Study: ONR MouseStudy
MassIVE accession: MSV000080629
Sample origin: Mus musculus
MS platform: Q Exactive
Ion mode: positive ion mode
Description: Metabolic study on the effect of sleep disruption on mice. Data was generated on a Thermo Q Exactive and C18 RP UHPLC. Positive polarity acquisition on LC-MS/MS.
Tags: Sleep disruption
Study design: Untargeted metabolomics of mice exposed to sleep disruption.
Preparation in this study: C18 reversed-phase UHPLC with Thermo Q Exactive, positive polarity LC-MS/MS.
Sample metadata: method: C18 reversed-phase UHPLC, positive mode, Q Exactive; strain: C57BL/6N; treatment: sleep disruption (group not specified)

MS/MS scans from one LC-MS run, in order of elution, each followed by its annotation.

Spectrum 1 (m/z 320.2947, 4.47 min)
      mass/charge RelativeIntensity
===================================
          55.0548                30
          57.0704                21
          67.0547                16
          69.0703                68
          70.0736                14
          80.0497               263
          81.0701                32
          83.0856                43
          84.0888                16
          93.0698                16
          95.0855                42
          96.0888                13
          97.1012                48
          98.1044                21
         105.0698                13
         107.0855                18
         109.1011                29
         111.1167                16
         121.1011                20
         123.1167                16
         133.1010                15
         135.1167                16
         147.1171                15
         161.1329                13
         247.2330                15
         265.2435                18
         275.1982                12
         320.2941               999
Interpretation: Ion formula C21H38NO+; adduct and structure open.

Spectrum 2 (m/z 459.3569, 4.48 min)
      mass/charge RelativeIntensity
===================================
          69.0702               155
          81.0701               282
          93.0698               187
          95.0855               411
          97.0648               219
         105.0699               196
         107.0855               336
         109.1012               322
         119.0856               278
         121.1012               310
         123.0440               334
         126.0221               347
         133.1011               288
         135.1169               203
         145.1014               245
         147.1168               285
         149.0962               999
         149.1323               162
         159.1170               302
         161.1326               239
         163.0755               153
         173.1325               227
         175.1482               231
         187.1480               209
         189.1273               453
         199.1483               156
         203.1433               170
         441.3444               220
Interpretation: Formula only (level 4): C28H46N2O3, [M+H]+.

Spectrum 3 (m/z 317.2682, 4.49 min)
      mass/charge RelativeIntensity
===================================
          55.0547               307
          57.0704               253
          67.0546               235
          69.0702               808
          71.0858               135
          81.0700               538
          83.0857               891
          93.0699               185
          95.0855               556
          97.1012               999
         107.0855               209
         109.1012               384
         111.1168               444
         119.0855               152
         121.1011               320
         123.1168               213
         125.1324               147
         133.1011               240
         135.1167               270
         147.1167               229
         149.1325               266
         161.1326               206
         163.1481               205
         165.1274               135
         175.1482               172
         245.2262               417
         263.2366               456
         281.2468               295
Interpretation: C18H37O4+; most likely C18H36O4 as [M+H]+. No structure assigned.

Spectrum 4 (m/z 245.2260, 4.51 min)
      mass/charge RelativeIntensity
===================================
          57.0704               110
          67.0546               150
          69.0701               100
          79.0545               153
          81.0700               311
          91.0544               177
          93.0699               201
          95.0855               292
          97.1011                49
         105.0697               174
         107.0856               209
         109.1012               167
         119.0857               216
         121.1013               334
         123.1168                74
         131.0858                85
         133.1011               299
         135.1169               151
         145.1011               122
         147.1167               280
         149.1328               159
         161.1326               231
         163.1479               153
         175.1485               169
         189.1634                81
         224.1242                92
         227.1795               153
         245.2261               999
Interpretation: Ion formula C18H29+; adduct and structure open.

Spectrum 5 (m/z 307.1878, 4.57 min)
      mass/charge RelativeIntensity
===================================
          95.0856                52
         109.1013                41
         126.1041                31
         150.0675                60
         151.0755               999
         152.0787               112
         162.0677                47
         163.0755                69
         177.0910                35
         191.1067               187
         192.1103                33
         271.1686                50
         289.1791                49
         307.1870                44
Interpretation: C18H27O4+; most likely C18H26O4 as [M+H]+. No structure assigned.
Chance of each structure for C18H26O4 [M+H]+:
- 5'-Carboxy-gamma-chromanol, Cc1c(O)cc2c(c1C)OC(C)(CCCC(C)C(=O)O)CC2 (48%)
- something else (52%)

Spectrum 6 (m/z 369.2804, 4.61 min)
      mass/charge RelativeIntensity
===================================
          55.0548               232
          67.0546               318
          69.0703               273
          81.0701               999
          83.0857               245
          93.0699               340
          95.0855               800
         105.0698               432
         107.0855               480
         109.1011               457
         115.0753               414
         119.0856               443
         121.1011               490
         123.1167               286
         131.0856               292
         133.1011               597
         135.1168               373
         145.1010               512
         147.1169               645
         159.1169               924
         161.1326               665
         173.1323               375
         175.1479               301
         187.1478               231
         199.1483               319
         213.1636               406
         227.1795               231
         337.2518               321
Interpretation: Ion formula C25H37O2+; adduct and structure open. Likely class: Steroids and steroid derivatives.

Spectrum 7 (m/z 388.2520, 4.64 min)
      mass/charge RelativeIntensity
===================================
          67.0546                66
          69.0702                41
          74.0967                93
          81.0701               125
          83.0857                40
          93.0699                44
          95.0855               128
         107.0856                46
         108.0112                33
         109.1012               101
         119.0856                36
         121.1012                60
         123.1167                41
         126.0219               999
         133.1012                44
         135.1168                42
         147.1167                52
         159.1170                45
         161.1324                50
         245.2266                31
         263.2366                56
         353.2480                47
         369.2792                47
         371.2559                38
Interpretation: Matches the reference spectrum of FA 18:2 amide of taurine: C20H37NO4S, ion [M+H]+.

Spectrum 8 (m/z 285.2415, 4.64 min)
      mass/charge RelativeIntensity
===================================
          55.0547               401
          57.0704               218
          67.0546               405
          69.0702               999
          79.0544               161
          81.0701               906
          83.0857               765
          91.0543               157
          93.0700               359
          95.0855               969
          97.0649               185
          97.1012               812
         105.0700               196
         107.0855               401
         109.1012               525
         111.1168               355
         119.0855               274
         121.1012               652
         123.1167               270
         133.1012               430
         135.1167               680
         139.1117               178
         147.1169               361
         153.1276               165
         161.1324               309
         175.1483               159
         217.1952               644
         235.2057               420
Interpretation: Ion formula C17H33O3+; adduct and structure open. Likely class: Fatty Acyls.

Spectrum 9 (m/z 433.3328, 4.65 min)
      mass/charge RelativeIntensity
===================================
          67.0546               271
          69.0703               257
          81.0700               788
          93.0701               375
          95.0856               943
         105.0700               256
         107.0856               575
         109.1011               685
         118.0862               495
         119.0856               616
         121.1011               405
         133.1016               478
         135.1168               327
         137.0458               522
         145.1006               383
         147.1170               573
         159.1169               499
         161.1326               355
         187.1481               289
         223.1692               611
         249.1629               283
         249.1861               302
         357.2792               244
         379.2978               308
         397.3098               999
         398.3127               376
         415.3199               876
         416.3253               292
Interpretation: Ion formula C27H45O4+; adduct and structure open. Likely class: Steroids and steroid derivatives.

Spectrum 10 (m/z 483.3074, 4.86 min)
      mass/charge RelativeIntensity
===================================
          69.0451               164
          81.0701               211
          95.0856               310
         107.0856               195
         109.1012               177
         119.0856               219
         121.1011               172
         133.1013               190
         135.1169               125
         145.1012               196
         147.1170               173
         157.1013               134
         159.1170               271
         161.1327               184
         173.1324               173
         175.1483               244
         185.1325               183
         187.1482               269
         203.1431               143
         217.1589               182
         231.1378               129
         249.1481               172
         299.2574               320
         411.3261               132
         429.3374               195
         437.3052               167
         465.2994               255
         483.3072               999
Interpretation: Ion formula probably C30H43O5+. This ion alone may not settle the call.

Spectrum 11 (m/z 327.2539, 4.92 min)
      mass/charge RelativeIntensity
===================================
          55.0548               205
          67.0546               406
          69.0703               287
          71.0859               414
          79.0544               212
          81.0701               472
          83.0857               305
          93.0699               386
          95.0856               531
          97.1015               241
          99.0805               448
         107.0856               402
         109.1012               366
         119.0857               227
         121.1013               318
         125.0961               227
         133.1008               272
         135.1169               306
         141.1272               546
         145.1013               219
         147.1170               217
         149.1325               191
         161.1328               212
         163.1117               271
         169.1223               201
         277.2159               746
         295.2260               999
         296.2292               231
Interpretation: C19H35O4+; most likely C19H34O4 as [M+H]+. No structure assigned. Likely class: Fatty Acyls.
Chance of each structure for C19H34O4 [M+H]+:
- CCCCCC(=O)CCCC(=O)CCCCCCCC(=O)OC (in silico) (12%)
- something else (88%)

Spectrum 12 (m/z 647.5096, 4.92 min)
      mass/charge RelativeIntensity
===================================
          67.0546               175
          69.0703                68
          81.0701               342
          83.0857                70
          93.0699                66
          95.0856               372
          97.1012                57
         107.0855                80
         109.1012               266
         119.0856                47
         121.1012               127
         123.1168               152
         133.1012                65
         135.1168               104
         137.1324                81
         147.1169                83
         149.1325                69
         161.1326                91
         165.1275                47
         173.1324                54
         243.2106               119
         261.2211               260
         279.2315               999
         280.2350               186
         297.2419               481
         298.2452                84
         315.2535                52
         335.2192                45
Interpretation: Ion formula C36H71O9+; adduct and structure open. This ion alone may not settle the call.

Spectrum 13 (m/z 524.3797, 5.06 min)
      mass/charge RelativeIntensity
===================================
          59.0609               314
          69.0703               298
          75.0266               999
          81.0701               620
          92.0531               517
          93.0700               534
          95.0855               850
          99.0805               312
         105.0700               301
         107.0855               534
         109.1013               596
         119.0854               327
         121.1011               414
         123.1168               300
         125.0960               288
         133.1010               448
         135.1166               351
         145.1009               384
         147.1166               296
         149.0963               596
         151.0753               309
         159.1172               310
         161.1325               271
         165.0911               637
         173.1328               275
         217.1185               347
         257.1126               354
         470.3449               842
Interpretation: C30H54NO4S+; most likely C30H53NO4S as [M+H]+. No structure assigned. Likely class: Steroids and steroid derivatives.
Chance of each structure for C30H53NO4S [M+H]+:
- CSCCNC(=O)C(C)CCCC(C)C1CCC2C3C(O)CC4CC(O)CCC4(C)C3CC(O)C12C (in silico) (22%)
- something else (78%)

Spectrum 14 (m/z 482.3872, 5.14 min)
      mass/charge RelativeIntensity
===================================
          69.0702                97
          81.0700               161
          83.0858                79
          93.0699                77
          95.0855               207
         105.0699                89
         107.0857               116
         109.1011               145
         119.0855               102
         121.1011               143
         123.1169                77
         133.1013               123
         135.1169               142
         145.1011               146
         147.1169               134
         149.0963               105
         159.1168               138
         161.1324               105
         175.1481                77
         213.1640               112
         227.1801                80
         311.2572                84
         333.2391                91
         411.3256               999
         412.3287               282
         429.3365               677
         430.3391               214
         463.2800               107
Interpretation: C28H52NO5+; most likely C28H48O5 as [M+NH4]+. No structure assigned.
Chance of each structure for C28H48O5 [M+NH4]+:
- CC(CCC(C)C1CCC2C3C(O)CC4CC(O)CCC4(C)C3CC(O)C12C)C(C)C(=O)O (5%)
- CCC1C(O)C2C3CCC(C(C)CC(C)C(=O)O)C3(C)C(O)CC2C2(C)CCC(O)CC12C (4%)
- CCC1C2CC(O)CCC2(C)C2CC(O)C3(C)C(C(C)CC(C)C(=O)O)CCC3C2C1(C)O (3%)
- something else (88%)

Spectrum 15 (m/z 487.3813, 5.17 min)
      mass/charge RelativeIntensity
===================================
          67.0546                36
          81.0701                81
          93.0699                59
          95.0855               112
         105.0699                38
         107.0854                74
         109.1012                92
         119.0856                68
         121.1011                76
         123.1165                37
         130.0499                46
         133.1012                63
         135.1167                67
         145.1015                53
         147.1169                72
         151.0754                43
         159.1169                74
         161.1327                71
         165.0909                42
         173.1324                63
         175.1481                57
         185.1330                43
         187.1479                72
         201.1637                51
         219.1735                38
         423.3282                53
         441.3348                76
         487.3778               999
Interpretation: Ion formula C31H51O4+; adduct and structure open.
